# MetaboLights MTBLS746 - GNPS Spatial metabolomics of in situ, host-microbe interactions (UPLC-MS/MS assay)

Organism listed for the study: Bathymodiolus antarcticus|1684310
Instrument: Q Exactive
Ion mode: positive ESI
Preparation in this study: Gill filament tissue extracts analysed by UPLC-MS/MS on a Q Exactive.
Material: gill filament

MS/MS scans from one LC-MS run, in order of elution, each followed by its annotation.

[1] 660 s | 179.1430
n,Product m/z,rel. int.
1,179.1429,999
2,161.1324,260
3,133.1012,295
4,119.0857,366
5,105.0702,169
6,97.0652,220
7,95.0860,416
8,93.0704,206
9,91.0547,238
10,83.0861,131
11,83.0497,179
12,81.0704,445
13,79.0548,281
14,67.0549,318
The ion is C12H19O+. Confidence 1.00.
Peaks:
m/z 67.0549 C5H7+ (loss of C7H12O)
m/z 79.0548 C6H7+ (loss of C6H12O)
m/z 81.0704 C6H9+ (loss of C6H10O)
m/z 83.0497 C5H7O+ (loss of C7H12)
m/z 83.0861 C6H11+ (loss of C6H8O)
m/z 91.0547 C7H7+ (loss of C5H12O)
m/z 93.0704 C7H9+ (loss of C5H10O)
m/z 95.0860 C7H11+ (loss of C5H8O)
m/z 97.0652 C6H9O+ (loss of C6H10)
m/z 105.0702 C8H9+ (loss of C4H10O)
m/z 119.0857 C9H11+ (loss of C3H8O)
m/z 133.1012 C10H13+ (loss of C2H6O)
m/z 161.1324 C12H17+ (loss of H2O)
m/z 179.1429 C12H19O+ (precursor)

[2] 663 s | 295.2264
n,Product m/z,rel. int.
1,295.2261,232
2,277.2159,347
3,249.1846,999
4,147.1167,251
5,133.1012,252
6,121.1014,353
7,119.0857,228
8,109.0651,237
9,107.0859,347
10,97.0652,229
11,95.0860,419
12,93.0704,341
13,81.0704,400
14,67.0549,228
The ion is C18H31O3+. Confidence 1.00.
Peaks:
m/z 67.0549 C5H7+
m/z 81.0704 C6H9+
m/z 93.0704 C7H9+
m/z 95.0860 C7H11+
m/z 97.0652 C6H9O+ (loss of C12H22O2)
m/z 107.0859 C8H11+ (loss of C10H20O3)
m/z 109.0651 C7H9O+ (loss of C11H22O2)
m/z 119.0857 C9H11+ (loss of C9H20O3)
m/z 133.1012 C10H13+ (loss of C8H18O3)
m/z 147.1167 C11H15+ (loss of C7H16O3)
m/z 249.1846 C16H25O2+ (loss of C2H6O)
m/z 295.2261 C18H31O3+ (precursor)

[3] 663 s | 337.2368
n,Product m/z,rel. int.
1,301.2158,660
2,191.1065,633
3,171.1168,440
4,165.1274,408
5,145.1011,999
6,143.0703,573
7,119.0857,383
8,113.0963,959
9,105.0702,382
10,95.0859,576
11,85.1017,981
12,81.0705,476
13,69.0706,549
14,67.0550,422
The ion is C20H33O4+. Confidence 1.00.
Ranked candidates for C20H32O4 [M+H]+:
6-[2-oxo-5-(3-oxonon-1-enyl)cyclopentyl]hexanoic acid, CCCCCCC(=O)C=CC1CCC(=O)C1CCCCCC(=O)O 0.28
CCCCCC(O)C=CC1=C(CCCCCCC(=O)O)CCC1=O 0.04
7-[2-oxo-5-(3-oxooct-1-enyl)cyclopentyl]heptanoic acid, CCCCCC(=O)C=CC1CCC(=O)C1CCCCCCC(=O)O (in silico) 0.03
none of these 0.65
Peaks:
m/z 67.0550 C5H7+
m/z 69.0706 C5H9+
m/z 81.0705 C6H9+
m/z 85.1017 C6H13+
m/z 95.0859 C7H11+
m/z 105.0702 C8H9+
m/z 113.0963 C7H13O+
m/z 119.0857 C9H11+
m/z 143.0703 C7H11O3+ (loss of C13H22O)
m/z 145.1011 C11H13+ (loss of C9H20O4)
m/z 165.1274 C11H17O+ (loss of C9H16O3)
m/z 171.1168 C13H15+ (loss of C7H18O4)
m/z 191.1065 C12H15O2+ (loss of C8H18O2)

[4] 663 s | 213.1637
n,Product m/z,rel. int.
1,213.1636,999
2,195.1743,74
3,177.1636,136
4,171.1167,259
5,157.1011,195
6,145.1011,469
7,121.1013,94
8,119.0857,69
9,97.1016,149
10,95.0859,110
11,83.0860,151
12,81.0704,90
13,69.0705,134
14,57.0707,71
The ion is C16H21+. Confidence 0.95.
Peaks:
m/z 57.0707 C4H9+ (loss of C12H12)
m/z 69.0705 C5H9+ (loss of C11H12)
m/z 81.0704 C6H9+ (loss of C10H12)
m/z 83.0860 C6H11+ (loss of C10H10)
m/z 95.0859 C7H11+ (loss of C9H10)
m/z 97.1016 C7H13+ (loss of C9H8)
m/z 119.0857 C9H11+ (loss of C7H10)
m/z 145.1011 C11H13+ (loss of C5H8)
m/z 157.1011 C12H13+ (loss of C4H8)
m/z 171.1167 C13H15+ (loss of C3H6)
m/z 213.1636 C16H21+ (precursor)

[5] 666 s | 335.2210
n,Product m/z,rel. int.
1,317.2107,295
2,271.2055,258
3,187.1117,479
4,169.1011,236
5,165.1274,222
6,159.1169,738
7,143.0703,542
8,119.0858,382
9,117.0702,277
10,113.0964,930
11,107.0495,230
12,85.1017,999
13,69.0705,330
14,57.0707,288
The ion is C20H31O4+. Confidence 1.00.
Peaks:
m/z 57.0707 C4H9+
m/z 69.0705 C5H9+
m/z 85.1017 C6H13+
m/z 107.0495 C7H7O+
m/z 113.0964 C7H13O+
m/z 117.0702 C9H9+
m/z 119.0858 C9H11+
m/z 143.0703 C7H11O3+ (loss of C13H20O)
m/z 159.1169 C12H15+ (loss of C8H16O4)
m/z 165.1274 C11H17O+ (loss of C9H14O3)
m/z 169.1011 C13H13+ (loss of C7H18O4)
m/z 187.1117 C13H15O+ (loss of C7H16O3)
m/z 271.2055 C19H27O+ (loss of CH2O2 + H2O)

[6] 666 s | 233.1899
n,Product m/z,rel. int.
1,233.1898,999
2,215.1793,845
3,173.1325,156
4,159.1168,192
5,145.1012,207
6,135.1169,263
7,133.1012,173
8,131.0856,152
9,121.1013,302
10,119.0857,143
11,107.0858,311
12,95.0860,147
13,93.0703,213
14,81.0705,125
The ion is C16H25O+. Confidence 1.00.
Peaks:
m/z 81.0705 C6H9+ (loss of C10H16O)
m/z 93.0703 C7H9+ (loss of C9H16O)
m/z 95.0860 C7H11+ (loss of C9H14O)
m/z 107.0858 C8H11+ (loss of C8H14O)
m/z 119.0857 C9H11+ (loss of C7H14O)
m/z 131.0856 C10H11+ (loss of C6H14O)
m/z 133.1012 C10H13+ (loss of C6H12O)
m/z 135.1169 C10H15+ (loss of C6H10O)
m/z 145.1012 C11H13+ (loss of C5H12O)
m/z 159.1168 C12H15+ (loss of C4H10O)
m/z 173.1325 C13H17+ (loss of C3H8O)
m/z 215.1793 C16H23+ (loss of H2O)
m/z 233.1898 C16H25O+ (precursor)

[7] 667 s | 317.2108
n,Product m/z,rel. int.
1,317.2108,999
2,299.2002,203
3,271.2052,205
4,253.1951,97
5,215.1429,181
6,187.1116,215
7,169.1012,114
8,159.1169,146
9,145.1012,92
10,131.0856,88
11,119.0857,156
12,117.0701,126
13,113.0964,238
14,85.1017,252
The ion is C20H29O3+. Confidence 1.00. Possibly an in-source product of 5.
Peaks:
m/z 85.1017 C6H13+
m/z 113.0964 C7H13O+
m/z 117.0701 C9H9+
m/z 119.0857 C9H11+ (loss of C11H18O3)
m/z 131.0856 C10H11+ (loss of C10H18O3)
m/z 145.1012 C11H13+ (loss of C9H16O3)
m/z 159.1169 C12H15+ (loss of C8H14O3)
m/z 169.1012 C13H13+ (loss of C7H16O3)
m/z 187.1116 C13H15O+ (loss of C7H14O2)
m/z 215.1429 C15H19O+ (loss of C5H10O2)
m/z 253.1951 C19H25+ (loss of CH2O2 + H2O)
m/z 317.2108 C20H29O3+ (precursor)

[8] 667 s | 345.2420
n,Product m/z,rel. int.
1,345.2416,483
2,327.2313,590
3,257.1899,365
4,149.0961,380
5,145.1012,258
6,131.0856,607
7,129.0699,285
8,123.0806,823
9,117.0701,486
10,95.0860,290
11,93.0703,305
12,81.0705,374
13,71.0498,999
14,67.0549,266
The ion is C22H33O3+. Confidence 0.99.
Peaks:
m/z 67.0549 C5H7+
m/z 71.0498 C4H7O+
m/z 81.0705 C6H9+
m/z 93.0703 C7H9+
m/z 95.0860 C7H11+
m/z 117.0701 C9H9+
m/z 123.0806 C8H11O+
m/z 129.0699 C10H9+
m/z 131.0856 C10H11+
m/z 145.1012 C11H13+
m/z 149.0961 C10H13O+ (loss of C12H20O2)
m/z 257.1899 C18H25O+ (loss of C4H8O2)
m/z 345.2416 C22H33O3+ (precursor)

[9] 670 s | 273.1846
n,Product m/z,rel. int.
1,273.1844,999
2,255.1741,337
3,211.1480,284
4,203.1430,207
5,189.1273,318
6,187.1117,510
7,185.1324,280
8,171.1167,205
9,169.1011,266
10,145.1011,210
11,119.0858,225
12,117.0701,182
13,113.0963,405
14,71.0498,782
The ion is C18H25O2+. Confidence 0.99.
Peaks:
m/z 71.0498 C4H7O+
m/z 113.0963 C7H13O+ (loss of C11H12O)
m/z 117.0701 C9H9+ (loss of C9H16O2)
m/z 119.0858 C9H11+ (loss of C9H14O2)
m/z 145.1011 C11H13+ (loss of C7H12O2)
m/z 169.1011 C13H13+ (loss of C5H12O2)
m/z 171.1167 C13H15+ (loss of C5H10O2)
m/z 185.1324 C14H17+ (loss of C4H8O2)
m/z 187.1117 C13H15O+ (loss of C5H10O)
m/z 189.1273 C13H17O+ (loss of C5H8O)
m/z 203.1430 C14H19O+ (loss of C4H6O)
m/z 211.1480 C16H19+ (loss of C2H6O2)
m/z 255.1741 C18H23O+ (loss of H2O)
m/z 273.1844 C18H25O2+ (precursor)

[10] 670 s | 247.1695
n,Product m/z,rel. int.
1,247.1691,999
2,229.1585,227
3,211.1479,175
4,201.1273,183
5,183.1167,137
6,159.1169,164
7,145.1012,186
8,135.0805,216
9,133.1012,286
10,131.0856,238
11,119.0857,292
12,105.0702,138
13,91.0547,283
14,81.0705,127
The ion is C16H23O2+. Confidence 1.00.
Peaks:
m/z 81.0705 C6H9+ (loss of C10H14O2)
m/z 91.0547 C7H7+ (loss of C9H16O2)
m/z 105.0702 C8H9+ (loss of C8H14O2)
m/z 119.0857 C9H11+ (loss of C7H12O2)
m/z 131.0856 C10H11+ (loss of C6H12O2)
m/z 133.1012 C10H13+ (loss of C6H10O2)
m/z 135.0805 C9H11O+ (loss of C7H12O)
m/z 145.1012 C11H13+ (loss of C5H10O2)
m/z 159.1169 C12H15+ (loss of C4H8O2)
m/z 183.1167 C14H15+ (loss of C2H8O2)
m/z 201.1273 C14H17O+ (loss of C2H6O)
m/z 211.1479 C16H19+ (loss of 2 H2O)
m/z 229.1585 C16H21O+ (loss of H2O)
m/z 247.1691 C16H23O2+ (precursor)

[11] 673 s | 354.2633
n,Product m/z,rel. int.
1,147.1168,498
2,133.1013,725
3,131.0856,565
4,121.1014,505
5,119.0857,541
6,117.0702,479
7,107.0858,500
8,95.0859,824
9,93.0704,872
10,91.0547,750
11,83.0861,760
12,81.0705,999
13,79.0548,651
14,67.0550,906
The ion is C20H36NO4+. Confidence 1.00.
Peaks:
m/z 67.0550 C5H7+
m/z 79.0548 C6H7+
m/z 81.0705 C6H9+
m/z 83.0861 C6H11+
m/z 91.0547 C7H7+
m/z 93.0704 C7H9+
m/z 95.0859 C7H11+
m/z 107.0858 C8H11+
m/z 117.0702 C9H9+
m/z 119.0857 C9H11+
m/z 131.0856 C10H11+
m/z 133.1013 C10H13+
m/z 147.1168 C11H15+

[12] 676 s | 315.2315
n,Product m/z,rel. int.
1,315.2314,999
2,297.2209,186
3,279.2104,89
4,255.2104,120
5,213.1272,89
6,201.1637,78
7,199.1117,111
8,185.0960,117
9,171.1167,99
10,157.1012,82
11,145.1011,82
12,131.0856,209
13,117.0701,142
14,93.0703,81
The ion is C21H31O2+. Confidence 1.00.
Peaks:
m/z 93.0703 C7H9+
m/z 117.0701 C9H9+ (loss of C12H22O2)
m/z 131.0856 C10H11+ (loss of C11H20O2)
m/z 145.1011 C11H13+ (loss of C10H18O2)
m/z 157.1012 C12H13+ (loss of C9H18O2)
m/z 171.1167 C13H15+ (loss of C8H16O2)
m/z 185.0960 C13H13O+ (loss of C8H18O)
m/z 199.1117 C14H15O+ (loss of C7H16O)
m/z 201.1637 C15H21+ (loss of C6H10O2)
m/z 213.1272 C15H17O+ (loss of C6H14O)
m/z 255.2104 C19H27+ (loss of C2H4O2)
m/z 315.2314 C21H31O2+ (precursor)
